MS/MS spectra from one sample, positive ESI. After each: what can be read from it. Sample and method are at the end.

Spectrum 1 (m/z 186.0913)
186.091 100 precursor
168.080 5 C12H10N+ (H2O lost)
145.064 12 C10H9O+ (C2H3N lost)
144.081 26 C10H10N+ (C2H2O lost)
143.073 3 C10H9N+•
127.828 3
92.996 2
88.877 2
88.021 6
84.960 16
56.996 2
Best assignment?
The ion is C12H12NO+. tR 3.3 min.

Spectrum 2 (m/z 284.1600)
284.159 29 precursor
267.133 10 C13H19N2O4+ (NH3 lost)
266.149 11 C13H20N3O3+ (H2O lost)
181.098 7 C9H13N2O2+ (C4H9NO2 lost)
180.113 31 C9H14N3O+ (C4H8O3 lost)
169.098 7 C8H13N2O2+ (C5H9NO2 lost)
167.082 8 C8H11N2O2+ (C5H11NO2 lost)
163.087 100 C9H11N2O+ (C4H11NO3 lost)
141.102 8 C7H13N2O+ (C6H9NO3 lost)
135.092 23 C8H11N2+ (C5H11NO4 lost)
130.085 7 C6H12NO2+ (C7H10N2O2 lost)
101.059 9 C5H9O2+ (C8H13N3O2 lost)
94.066 8 C6H8N+ (C7H14N2O4 lost)
86.060 6 C4H8NO+ (C9H14N2O3 lost)
84.081 11 C5H10N+
72.081 9 C4H10N+
70.066 24 C4H8N+
55.055 6 C4H7+
Which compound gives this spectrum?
The ion is C13H22N3O4+. tR 0.5 min.

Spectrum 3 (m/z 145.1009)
145.101 100 precursor
143.085 4
130.078 9 C10H10+•
129.070 3 C10H9+ (CH4 lost)
128.062 1
122.019 13
121.966 10
118.073 1
117.070 17 C9H9+ (C2H4 lost)
116.062 1
115.054 1 C9H7+ (C2H6 lost)
105.070 13 C8H9+ (C3H4 lost)
103.956 1
103.054 2 C8H7+ (C3H6 lost)
97.008 1
91.054 6 C7H7+ (C4H6 lost)
67.055 1
62.929 2
What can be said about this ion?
The ion is C11H13+. tR 4.5 min.

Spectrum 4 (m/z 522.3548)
184.073 100 C5H15NO4P+
181.949 6
104.107 71 C5H14NO+
86.097 25 C5H12N+
Best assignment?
The ion is C26H53NO7P+. Likely class: Glycerophospholipids. tR 6.4 min.

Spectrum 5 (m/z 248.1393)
248.139 100 precursor
231.129 7
230.129 98 C13H16N3O+ (H2O lost)
212.118 23 C13H14N3+ (2 H2O lost)
185.107 7 C12H13N2+ (CH5NO2 lost)
161.829 4
151.003 4
131.164 4
66.929 3
What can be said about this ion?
Likely formula C13H17N3O2 ([M+H]+, ion C13H18N3O2+). tR 2.8 min.
Chance of each structure for C13H17N3O2 [M+H]+: OC12ONC(c3ccccn3)C1N1CCC2CC1: 0.06 | 5-[(3-cyano-4,6-dimethyl-2-pyridinyl)amino]pentanoic acid, Cc1cc(C)c(C#N)c(NCCCCC(=O)O)n1: 0.04 | none of these: 0.90

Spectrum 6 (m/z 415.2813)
415.281 100 precursor
397.270 8 C24H38NaO3+ (H2O lost)
334.884 1
328.680 2
147.117 2 C11H15+
119.085 10 C9H11+
74.107 1
Annotation?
The ion is C24H40NaO4+. tR 5.3 min.
Chance of each structure for C24H40O4 [M+Na]+: Deoxycholic acid, CC(CCC(=O)O)C1CCC2C3CCC4CC(O)CCC4(C)C3CC(O)C12C: 0.11 | none of these: 0.89

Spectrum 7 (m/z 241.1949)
241.195 100 precursor
223.148 5
199.148 10 C15H19+ (C3H6 lost)
185.133 11 C14H17+ (C4H8 lost)
171.116 7 C13H15+ (C5H10 lost)
159.116 7 C12H15+ (C6H10 lost)
157.101 6 C12H13+ (C6H12 lost)
147.117 7 C11H15+ (C7H10 lost)
145.101 14 C11H13+ (C7H12 lost)
143.086 5 C11H11+ (C7H14 lost)
133.101 5 C10H13+ (C8H12 lost)
131.085 8 C10H11+ (C8H14 lost)
123.080 3
119.085 3 C9H11+ (C9H14 lost)
107.085 3 C8H11+ (C10H14 lost)
105.070 5 C8H9+ (C10H16 lost)
95.085 5 C7H11+ (C11H14 lost)
93.070 5 C7H9+ (C11H16 lost)
Identity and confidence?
The ion is C18H25+. tR 4.5 min.

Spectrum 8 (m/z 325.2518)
325.251 100 precursor
311.220 4
308.244 5
307.242 32 C23H31+ (H2O lost)
274.956 5
269.189 5 C19H25O+ (C4H8 lost)
213.164 7 C16H21+ (C7H12O lost)
211.148 7 C16H19+ (C7H14O lost)
199.149 6
197.132 5 C15H17+ (C8H16O lost)
161.132 18 C12H17+ (C11H16O lost)
159.117 8 C12H15+ (C11H18O lost)
150.114 4
147.117 16 C11H15+ (C12H18O lost)
135.117 5 C10H15+ (C13H18O lost)
107.085 6 C8H11+
95.086 10 C7H11+
62.993 4
Which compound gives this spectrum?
The ion is C23H33O+. tR 4.9 min.

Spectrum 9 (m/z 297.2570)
297.257 100 precursor
241.195 7 C18H25+ (C4H8 lost)
232.929 4
227.180 8 C17H23+ (C5H10 lost)
201.163 6 C15H21+ (C7H12 lost)
187.148 4 C14H19+ (C8H14 lost)
173.133 5 C13H17+ (C9H16 lost)
163.148 5 C12H19+ (C10H14 lost)
161.133 4 C12H17+ (C10H16 lost)
148.179 3
147.116 5 C11H15+ (C11H18 lost)
135.117 7 C10H15+ (C12H18 lost)
107.085 4 C8H11+ (C14H22 lost)
95.085 15 C7H11+
93.070 6 C7H9+
81.070 7 C6H9+
79.055 3 C6H7+
Annotation?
Tentative composition C22H33+. tR 5.8 min.

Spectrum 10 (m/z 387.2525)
387.252 100 precursor
369.242 38 C24H33O3+ (H2O lost)
351.232 34 C24H31O2+ (2 H2O lost)
341.247 20
323.238 9
175.112 19 C12H15O+
173.096 18 C12H13O+
159.117 11 C12H15+
147.117 21 C11H15+
145.101 11 C11H13+
135.117 10 C10H15+
135.081 8 C9H11O+
133.101 9 C10H13+
121.101 10 C9H13+
119.086 8 C9H11+
107.086 16 C8H11+
95.085 10 C7H11+
81.070 20 C6H9+
Which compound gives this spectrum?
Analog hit: Muricholic acid | CC(CCC(=O)O)C1CCC2C3C(O)C(O)C4CC(O)CCC4(C)C3CCC12C | [M+H-2H2O]+ | delta +13.9793 | +O -H2. (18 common, 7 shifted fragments) That gives C24H35O4+. The scaffold is a hypothesis. tR 4.8 min.

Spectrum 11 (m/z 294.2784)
294.278 7 precursor
253.272 11
252.269 100 C17H34N+ (C2H2O lost)
178.135 5
164.905 5
159.095 5
153.951 5
133.131 6
95.086 24 C7H11+ (C12H25NO lost)
81.070 13 C6H9+
71.906 4
67.054 7 C5H7+
57.070 5 C4H9+
56.050 38 C3H6N+
What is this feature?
Tentative composition C19H36NO+. tR 6.8 min.
Chance of each structure for C19H37NO2 [M+H-H2O]+: CCCCCCCCCCCCC=CC(O)C(C)NC(C)=O (in silico): 0.10 | CCCCCCCCCCCCCC=CC(O)CNC(C)=O (in silico): 0.04 | none of these: 0.86

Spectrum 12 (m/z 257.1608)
257.161 74 precursor
198.112 100 C10H16NO3+ (CH5N3 lost)
197.129 31 C10H17N2O2+ (CH4N2O lost)
145.974 5
145.046 5
140.068 34
119.858 5
116.071 5 C5H10NO2+ (C6H11N3O lost)
108.132 6
100.982 6
100.076 6 C5H10NO+ (C6H11N3O2 lost)
79.011 4
70.066 18 C4H8N+ (C7H13N3O3 lost)
Which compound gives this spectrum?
Likely formula C11H20N4O3 ([M+H]+, ion C11H21N4O3+). tR 0.6 min.
Chance of each structure for C11H20N4O3 [M+H]+: N=C(N)NCCCCC(=O)N1CCCC1C(=O)O (in silico): 0.16 | none of these: 0.84

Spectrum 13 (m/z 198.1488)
198.148 100 precursor
191.868 4
180.138 62 C11H18NO+ (H2O lost)
152.144 27 C10H18N+ (CH2O2 lost)
115.964 18
111.116 4 C8H15+ (C3H5NO2 lost)
110.096 7 C7H12N+ (C4H8O2 lost)
109.101 5 C8H13+ (C3H7NO2 lost)
106.992 4
100.075 4 C5H10NO+ (C6H10O lost)
95.049 5 C6H7O+ (C5H13NO lost)
91.054 6 C7H7+ (C4H13NO2 lost)
74.097 25 C4H12N+ (C7H8O2 lost)
Annotation?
The ion is C11H20NO2+. tR 3.4 min.

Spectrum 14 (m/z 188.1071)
188.107 100 precursor
170.097 50 C12H12N+ (H2O lost)
146.096 31 C10H12N+ (C2H2O lost)
146.060 8 C9H8NO+ (C3H6 lost)
144.081 24 C10H10N+ (C2H4O lost)
114.083 5
101.060 8
88.113 7
88.021 7
Annotation?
The ion is C12H14NO+. tR 1.5 min.

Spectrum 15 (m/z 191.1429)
191.143 100 precursor
173.133 10 C13H17+ (H2O lost)
147.117 7 C11H15+ (C2H4O lost)
145.100 6 C11H13+ (C2H6O lost)
134.041 5
131.085 11 C10H11+ (C3H8O lost)
129.858 4
118.850 4
107.085 9 C8H11+ (C5H8O lost)
93.071 4 C7H9+ (C6H10O lost)
91.017 4
69.033 5 C4H5O+ (C9H14 lost)
What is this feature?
The ion is C13H19O+. tR 3.5 min.
Chance of each structure for C13H18O [M+H]+: 1-(3,3-dimethylcyclohexa-1,5-dien-1-yl)pent-4-en-1-one, C=CCCC(=O)C1=CC(C)(C)CC=C1: 0.11 | 7a-methyl-3-prop-2-enyl-3,3a,4,7-tetrahydro-2H-inden-1-one, C=CCC1CC(=O)C2(C)CC=CCC12: 0.06 | none of these: 0.83

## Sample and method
Species: Rattus
MS platform: Q Exactive
Preparation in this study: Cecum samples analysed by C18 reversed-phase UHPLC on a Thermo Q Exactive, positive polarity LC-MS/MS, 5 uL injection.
Material: cecum
Method: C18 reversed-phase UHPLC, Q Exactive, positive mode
Data set: SEED - Rat Cecum
Tags: SEED, CMI, rat, cecum
